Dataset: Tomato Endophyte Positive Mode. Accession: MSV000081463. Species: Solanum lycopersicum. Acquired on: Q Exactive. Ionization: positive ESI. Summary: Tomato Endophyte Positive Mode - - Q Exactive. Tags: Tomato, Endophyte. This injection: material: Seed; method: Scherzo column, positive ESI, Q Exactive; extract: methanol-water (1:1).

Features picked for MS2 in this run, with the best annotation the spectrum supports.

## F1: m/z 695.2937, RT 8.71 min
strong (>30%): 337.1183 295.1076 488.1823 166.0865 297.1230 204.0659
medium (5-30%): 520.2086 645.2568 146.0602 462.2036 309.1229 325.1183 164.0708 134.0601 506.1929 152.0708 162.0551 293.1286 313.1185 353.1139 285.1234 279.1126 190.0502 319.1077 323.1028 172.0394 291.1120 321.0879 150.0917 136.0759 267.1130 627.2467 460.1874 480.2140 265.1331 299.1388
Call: C35H43N4O11+; most likely C35H42N4O11 as [M+H]+. No structure assigned. Class: Tetrapyrroles and derivatives.
Peaks:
  134.0601 C8H8NO+
  136.0759 C8H10NO+
  146.0602 C9H8NO+
  150.0917 C9H12NO+
  152.0708 C8H10NO2+
  162.0551 C9H8NO2+
  164.0708 C9H10NO2+
  166.0865 C9H12NO2+
  172.0394 C10H6NO2+
  190.0502 C10H8NO3+
  204.0659 C11H10NO3+
  265.1331 C17H17N2O+
  267.1130 C16H15N2O2+
  279.1126 C17H15N2O2+
  285.1234 C16H17N2O3+
  291.1120 C18H15N2O2+
  293.1286 C18H17N2O2+
  295.1076 C17H15N2O3+
  297.1230 C17H17N2O3+
  299.1388 C17H19N2O3+
  309.1229 C18H17N2O3+
  313.1185 C17H17N2O4+
  319.1077 C19H15N2O3+
  323.1028 C18H15N2O4+
  325.1183 C18H17N2O4+
  337.1183 C19H17N2O4+
  353.1139 C19H17N2O5+
  460.1874 C26H26N3O5+
  462.2036 C26H28N3O5+
  480.2140 C26H30N3O6+
  488.1823 C27H26N3O6+
  506.1929 C27H28N3O7+
  520.2086 C28H30N3O7+
  627.2467 C34H35N4O8+ (loss of CH8O3)
  645.2568 C34H37N4O9+ (loss of CH6O2)

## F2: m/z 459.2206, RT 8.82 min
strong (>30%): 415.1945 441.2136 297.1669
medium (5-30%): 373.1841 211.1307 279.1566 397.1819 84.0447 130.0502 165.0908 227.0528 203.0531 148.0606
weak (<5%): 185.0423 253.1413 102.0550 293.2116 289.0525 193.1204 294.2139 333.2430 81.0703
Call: C20H36NaO10+; most likely C20H36O10 as [M+Na]+. No structure assigned. Class: Fatty Acyls.
Peaks:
  165.0908 C10H13O2+
  203.0531 C6H12NaO6+
  211.1307 C10H20NaO3+
  227.0528 C8H12NaO6+
  279.1566 C14H24NaO4+
  297.1669 C14H26NaO5+
  373.1841 C16H30NaO8+ (loss of C4H6O2)
  397.1819 C18H30NaO8+ (loss of C2H6O2)
  415.1945 C18H32NaO9+ (loss of C2H4O)

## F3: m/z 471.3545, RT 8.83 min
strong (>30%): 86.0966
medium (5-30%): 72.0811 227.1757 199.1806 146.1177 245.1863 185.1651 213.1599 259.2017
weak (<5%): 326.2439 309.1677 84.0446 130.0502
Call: C24H47N4O5+; most likely C24H46N4O5 as [M+H]+. No structure assigned.
Peaks:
  72.0811 C4H10N+
  86.0966 C5H12N+
  146.1177 C7H16NO2+
  185.1651 C10H21N2O+
  199.1806 C11H23N2O+
  213.1599 C11H21N2O2+
  227.1757 C12H23N2O2+
  245.1863 C12H25N2O3+
  259.2017 C13H27N2O3+
  326.2439 C17H32N3O3+

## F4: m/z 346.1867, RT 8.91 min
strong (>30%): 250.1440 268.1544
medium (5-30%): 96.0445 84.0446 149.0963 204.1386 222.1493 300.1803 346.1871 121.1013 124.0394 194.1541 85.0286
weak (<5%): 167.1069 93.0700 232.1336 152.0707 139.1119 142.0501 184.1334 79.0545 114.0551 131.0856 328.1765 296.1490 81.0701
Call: C16H28NO7+; most likely C16H27NO7 as [M+H]+. No structure assigned. Class: Carboxylic acids and derivatives.
Peaks:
  84.0446 C4H6NO+
  85.0286 C4H5O2+
  93.0700 C7H9+
  96.0445 C5H6NO+
  121.1013 C9H13+
  124.0394 C6H6NO2+
  149.0963 C10H13O+
  167.1069 C10H15O2+
  194.1541 C12H20NO+
  204.1386 C13H18NO+
  222.1493 C13H20NO2+
  232.1336 C14H18NO2+
  250.1440 C14H20NO3+ (loss of C2H8O4)
  268.1544 C14H22NO4+ (loss of C2H6O3)
  300.1803 C15H26NO5+ (loss of CH2O2)
  346.1871 C16H28NO7+ (precursor)

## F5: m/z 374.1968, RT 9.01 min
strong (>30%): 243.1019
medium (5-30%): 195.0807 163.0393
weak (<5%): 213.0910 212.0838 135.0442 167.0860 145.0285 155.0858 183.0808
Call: Ion formula probably C21H28NO5+.
Peaks:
  163.0393 C9H7O3+
  195.0807 C14H11O+
  243.1019 C15H15O3+

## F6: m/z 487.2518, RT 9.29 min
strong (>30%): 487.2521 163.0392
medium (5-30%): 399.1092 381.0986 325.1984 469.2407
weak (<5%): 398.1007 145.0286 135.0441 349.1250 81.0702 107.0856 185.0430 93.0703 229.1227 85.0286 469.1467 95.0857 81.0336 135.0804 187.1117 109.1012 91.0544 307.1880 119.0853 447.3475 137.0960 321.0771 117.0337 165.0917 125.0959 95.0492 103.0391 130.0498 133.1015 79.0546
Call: C22H40NaO10+; most likely C22H40O10 as [M+Na]+. No structure assigned.
Peaks:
  81.0336 C5H5O+
  81.0702 C6H9+
  85.0286 C4H5O2+
  91.0544 C7H7+
  93.0703 C7H9+
  95.0492 C6H7O+
  95.0857 C7H11+
  103.0391 C4H7O3+
  107.0856 C8H11+
  109.1012 C8H13+
  117.0337 C8H5O+
  119.0853 C9H11+
  125.0959 C8H13O+
  133.1015 C10H13+
  135.0441 C8H7O2+
  135.0804 C9H11O+
  137.0960 C9H13O+
  145.0286 C9H5O2+
  163.0392 C9H7O3+
  165.0917 C10H13O2+
  185.0430 C6H10NaO5+
  187.1117 C13H15O+
  229.1227 C15H17O2+
  307.1880 C16H28NaO4+
  325.1984 C16H30NaO5+
  469.2407 C22H38NaO9+ (loss of H2O)
  487.2521 C22H40NaO10+ (precursor)

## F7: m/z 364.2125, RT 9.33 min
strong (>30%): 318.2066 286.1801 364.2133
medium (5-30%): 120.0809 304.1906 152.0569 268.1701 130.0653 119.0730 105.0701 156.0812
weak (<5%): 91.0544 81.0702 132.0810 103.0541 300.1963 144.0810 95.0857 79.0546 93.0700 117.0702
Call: C20H30NO5+; most likely C20H29NO5 as [M+H]+. No structure assigned. Class: Carboxylic acids and derivatives.
Peaks:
  81.0702 C6H9+
  91.0544 C7H7+
  105.0701 C8H9+
  120.0809 C8H10N+
  130.0653 C9H8N+
  156.0812 C11H10N+
  268.1701 C18H22NO+ (loss of C2H8O4)
  286.1801 C18H24NO2+ (loss of C2H6O3)
  304.1906 C18H26NO3+ (loss of C2H4O2)
  318.2066 C19H28NO3+ (loss of CH2O2)
  364.2133 C20H30NO5+ (precursor)

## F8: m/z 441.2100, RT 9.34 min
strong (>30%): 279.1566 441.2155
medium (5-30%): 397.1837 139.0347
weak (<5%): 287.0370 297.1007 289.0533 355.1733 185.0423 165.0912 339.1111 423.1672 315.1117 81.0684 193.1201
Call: Not annotated.
